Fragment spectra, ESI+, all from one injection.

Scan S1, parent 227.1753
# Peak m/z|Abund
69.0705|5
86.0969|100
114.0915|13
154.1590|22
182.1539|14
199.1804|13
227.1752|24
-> Composition C12H23N2O2+; not identified further. Likely class: Carboxylic acids and derivatives. Retention 189 s.
Peak assignments: 227.1752 C12H23N2O2+ (precursor); 199.1804 C11H23N2O+ loss of CO; 182.1539 C11H20NO+ loss of CH3NO; 154.1590 C10H20N+ loss of C2H3NO2; 114.0915 C6H12NO+; 86.0969 C5H12N+; 69.0705 C5H9+

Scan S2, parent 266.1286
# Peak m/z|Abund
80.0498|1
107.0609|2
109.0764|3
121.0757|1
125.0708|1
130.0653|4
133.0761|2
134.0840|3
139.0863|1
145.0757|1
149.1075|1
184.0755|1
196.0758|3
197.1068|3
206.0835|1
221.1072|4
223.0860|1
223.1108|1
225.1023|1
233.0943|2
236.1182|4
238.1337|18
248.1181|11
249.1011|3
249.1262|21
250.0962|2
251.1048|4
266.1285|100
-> Composition C16H16N3O+; not identified further. Retention 189 s.
Peak assignments: 266.1285 C16H16N3O+ (precursor); 251.1048 C15H13N3O+•; 249.1262 C16H15N3+•; 248.1181 C16H14N3+ loss of H2O; 238.1337 C15H16N3+ loss of CO; 236.1182 C15H14N3+ loss of CH2O; 225.1023 C14H13N2O+ loss of C2H3N; 223.0860 C14H11N2O+ loss of C2H5N; 221.1072 C15H13N2+ loss of CH3NO; 197.1068 C13H13N2+ loss of C3H3NO; 196.0758 C13H10NO+ loss of C3H6N2; 184.0755 C12H10NO+ loss of C4H6N2; 145.0757 C9H9N2+; 139.0863 C7H11N2O+; 134.0840 C8H10N2+•; 133.0761 C8H9N2+; 130.0653 C9H8N+; 125.0708 C6H9N2O+; 121.0757 C7H9N2+; 109.0764 C6H9N2+; 107.0609 C6H7N2+; 80.0498 C5H6N+

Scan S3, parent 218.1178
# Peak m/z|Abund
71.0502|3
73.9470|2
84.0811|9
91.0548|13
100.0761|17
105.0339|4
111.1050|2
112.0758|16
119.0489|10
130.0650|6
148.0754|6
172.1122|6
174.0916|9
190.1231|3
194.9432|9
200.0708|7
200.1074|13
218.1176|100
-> Composition C13H16NO2+; not identified further. Retention 193 s.
Peak assignments: 218.1176 C13H16NO2+ (precursor); 200.1074 C13H14NO+ loss of H2O; 190.1231 C12H16NO+ loss of CO; 174.0916 C11H12NO+ loss of C2H4O; 172.1122 C12H14N+ loss of CH2O2; 148.0754 C9H10NO+ loss of C4H6O; 130.0650 C9H8N+ loss of C4H8O2; 119.0489 C8H7O+ loss of C5H9NO; 112.0758 C6H10NO+; 105.0339 C7H5O+; 100.0761 C5H10NO+; 91.0548 C7H7+; 84.0811 C5H10N+; 71.0502 C4H7O+

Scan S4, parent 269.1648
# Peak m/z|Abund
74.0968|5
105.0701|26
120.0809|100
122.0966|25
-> C17H21N2O+; most likely C17H20N2O as [M+H]+. No structure assigned. Retention 196 s.
Chance of each structure for C17H20N2O [M+H]+: 2-amino-3-phenyl-N-(2-phenylethyl)propanamide, NC(Cc1ccccc1)C(=O)NCCc1ccccc1 (in silico) (0.14); other (0.86)
Peak assignments: 122.0966 C8H12N+; 120.0809 C8H10N+; 105.0701 C8H9+; 74.0968 C4H12N+

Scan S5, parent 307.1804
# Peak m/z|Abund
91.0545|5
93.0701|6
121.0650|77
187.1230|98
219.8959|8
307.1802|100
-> Composition C20H23N2O+; not identified further. Retention 196 s.
Peak assignments: 307.1802 C20H23N2O+ (precursor); 187.1230 C12H15N2+; 121.0650 C8H9O+; 93.0701 C7H9+; 91.0545 C7H7+

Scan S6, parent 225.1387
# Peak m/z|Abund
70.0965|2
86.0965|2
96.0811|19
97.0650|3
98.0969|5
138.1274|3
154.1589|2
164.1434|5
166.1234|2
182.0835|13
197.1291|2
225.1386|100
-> C15H17N2+; most likely C15H16N2 as [M+H]+. No structure assigned. Retention 196 s.
Chance of each structure for C15H16N2 [M+H]+: 1-(2-methylpropyl)-9H-pyrido[3,4-b]indole, CC(C)Cc1nccc2c1[nH]c1ccccc12 (0.34); 1-butyl-9H-pyrido[3,4-b]indole, CCCCc1nccc2c1[nH]c1ccccc12 (0.23); Marinoquinoline B, CC(C)Cc1nc2ccccc2c2cc[nH]c12 (0.13); other (0.30)
Peak assignments: 225.1386 C15H17N2+ (precursor); 182.0835 C12H10N2+•; 98.0969 C6H12N+; 96.0811 C6H10N+; 86.0965 C5H12N+

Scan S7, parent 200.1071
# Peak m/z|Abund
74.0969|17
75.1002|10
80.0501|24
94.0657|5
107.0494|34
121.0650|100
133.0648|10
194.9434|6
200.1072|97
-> Composition C13H14NO+; not identified further. Retention 199 s.
Peak assignments: 200.1072 C13H14NO+ (precursor); 133.0648 C9H9O+ loss of C4H5N; 121.0650 C8H9O+ loss of C5H5N; 107.0494 C7H7O+ loss of C6H7N; 94.0657 C6H8N+; 80.0501 C5H6N+

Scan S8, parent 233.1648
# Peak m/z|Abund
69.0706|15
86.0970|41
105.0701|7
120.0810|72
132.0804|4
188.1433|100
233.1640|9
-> Composition C14H21N2O+; not identified further. Likely class: Carboxylic acids and derivatives. Retention 199 s.
Peak assignments: 233.1640 C14H21N2O+ (precursor); 188.1433 C13H18N+ loss of CH3NO; 132.0804 C9H10N+; 120.0810 C8H10N+; 105.0701 C8H9+; 86.0970 C5H12N+; 69.0706 C5H9+

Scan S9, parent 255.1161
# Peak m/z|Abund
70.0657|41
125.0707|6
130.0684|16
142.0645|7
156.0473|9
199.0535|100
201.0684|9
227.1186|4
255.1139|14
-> Composition C12H19N2O2S+; not identified further. Likely class: Carboxylic acids and derivatives. Retention 200 s.
Peak assignments: 255.1139 C12H19N2O2S+ (precursor); 199.0535 C8H11N2O2S+ loss of C4H8; 156.0473 C7H10NOS+ loss of C5H9NO; 142.0645 C10H8N+; 130.0684 C6H12NS+; 125.0707 C6H9N2O+; 70.0657 C4H8N+

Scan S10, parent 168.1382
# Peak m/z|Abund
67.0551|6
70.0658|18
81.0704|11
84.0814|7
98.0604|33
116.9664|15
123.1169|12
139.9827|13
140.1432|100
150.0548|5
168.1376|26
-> Composition C10H18NO+; not identified further. Retention 201 s.
Peak assignments: 168.1376 C10H18NO+ (precursor); 140.1432 C9H18N+ loss of CO; 123.1169 C9H15+ loss of CH3NO; 98.0604 C5H8NO+ loss of C5H10; 84.0814 C5H10N+ loss of C5H8O; 81.0704 C6H9+ loss of C4H9NO; 70.0658 C4H8N+ loss of C6H10O; 67.0551 C5H7+

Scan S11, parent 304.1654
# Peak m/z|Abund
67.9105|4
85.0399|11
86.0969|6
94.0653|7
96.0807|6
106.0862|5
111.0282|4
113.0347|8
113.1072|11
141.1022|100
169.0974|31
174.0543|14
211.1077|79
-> C16H22N3O3+; most likely C16H21N3O3 as [M+H]+. No structure assigned. Likely class: Carboxylic acids and derivatives. Retention 201 s.
Chance of each structure for C16H21N3O3 [M+H]+: CC(C)CC1NC(=O)C(CC(=O)Nc2ccccc2)NC1=O (in silico) (0.16); other (0.84)
Peak assignments: 211.1077 C10H15N2O3+ loss of C6H7N; 174.0543 C10H8NO2+; 169.0974 C8H13N2O2+; 141.1022 C7H13N2O+; 113.1072 C6H13N2+; 113.0347 C4H5N2O2+; 106.0862 C4H12NO2+; 96.0807 C6H10N+; 94.0653 C6H8N+; 86.0969 C5H12N+; 85.0399 C3H5N2O+

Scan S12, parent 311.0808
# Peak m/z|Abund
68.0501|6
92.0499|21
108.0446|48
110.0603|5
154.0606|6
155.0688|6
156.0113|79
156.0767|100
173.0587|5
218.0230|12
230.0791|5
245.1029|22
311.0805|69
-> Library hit: Sulfadimethoxine; C12H14N4O4S; [M+H]+; COc1cc(NS(=O)(=O)c2ccc(N)cc2)nc(OC)n1. The isomer Sulfadoxine (COc1ncnc(NS(=O)(=O)c2ccc(N)cc2)c1OC) fits about as well. Class: Benzenoids / Benzene and substituted derivatives. Retention 203 s.
Peak assignments: 311.0805 C12H15N4O4S+ (precursor); 245.1029 C12H13N4O2+ loss of H2O2S; 218.0230 C6H8N3O4S+ loss of C6H7N; 156.0767 C6H10N3O2+; 156.0113 C6H6NO2S+; 154.0606 C6H8N3O2+; 110.0603 C6H8NO+; 108.0446 C6H6NO+; 92.0499 C6H6N+; 68.0501 C4H6N+

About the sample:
Organism: Escherichia coli
Instrument: Q Exactive HF
Preparation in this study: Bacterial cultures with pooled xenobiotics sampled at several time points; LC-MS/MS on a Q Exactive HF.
Method: Q Exactive HF
Time: time point 7
Data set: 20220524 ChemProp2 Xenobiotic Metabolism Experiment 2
